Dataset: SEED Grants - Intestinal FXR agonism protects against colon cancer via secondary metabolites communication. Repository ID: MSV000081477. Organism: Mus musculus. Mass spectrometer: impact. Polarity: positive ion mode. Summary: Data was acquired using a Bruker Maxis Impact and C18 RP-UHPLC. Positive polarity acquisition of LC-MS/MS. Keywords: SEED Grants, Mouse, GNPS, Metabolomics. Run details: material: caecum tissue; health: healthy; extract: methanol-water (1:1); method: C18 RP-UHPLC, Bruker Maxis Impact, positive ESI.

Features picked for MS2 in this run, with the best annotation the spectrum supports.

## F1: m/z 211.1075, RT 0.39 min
93.0446; 26 C5H5N2+ / 94.0492; 2 / 95.0593; 10 C5H7N2+ / 97.0392; 3 / 121.0396; 100 C6H5N2O+ (loss of C4H10O2) / 122.0426; 7 / 125.0699; 3 / 139.0500; 70 C6H7N2O2+ (loss of C4H8O) / 140.0531; 9 / 151.0854; 2 /
169.0951; 1 / 211.1088; 3 C10H15N2O3+ (precursor)
Annotation?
Ion C10H15N2O3+, likely [M+H]+ of C10H14N2O3; structure open. Estimated probability 0.99.
Ranked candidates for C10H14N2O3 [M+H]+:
- COCCCOC(=O)C=Cc1cnc[nH]1 (in silico) 0.12
- CC(O)C(C)OC(=O)C=Cc1cnc[nH]1 (in silico) 0.03
- not listed 0.85

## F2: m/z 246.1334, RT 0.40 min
84.0443; 44 C4H6NO+ / 98.0954; 6 C6H12N+ / 110.0949; 5 / 118.0875; 12 / 122.0939; 7 / 128.0716; 8 / 130.0520; 7 / 136.0777; 11 / 137.1091; 9 / 138.0879; 11 /
140.0689; 5 / 156.1021; 29 C8H14NO2+ (loss of C3H6O3) / 164.1091; 7 / 182.1172; 20 C10H16NO2+ (loss of CH2O2 + H2O) / 183.1111; 8 / 184.0970; 100 C9H14NO3+ (loss of C2H6O2) / 200.1303; 14 / 230.1031; 17
Identity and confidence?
Ion C11H20NO5+, likely [M+H]+ of C11H19NO5; structure open. Likely class: Carboxylic acids and derivatives. Estimated probability 0.90.

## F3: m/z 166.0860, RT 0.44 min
77.0390; 3 / 91.0543; 9 C7H7+ (loss of C2H5NO2) / 93.0700; 6 C7H9+ (loss of C2H3NO2) / 102.0462; 3 / 103.0539; 100 C8H7+ (loss of CH5NO2) / 104.0570; 9 / 118.0644; 2 / 119.0728; 2 / 120.0804; 94 C8H10N+ (loss of CH2O2) / 121.0833; 11
Annotation?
The ion is C9H12NO2+. Estimated probability 1.00.
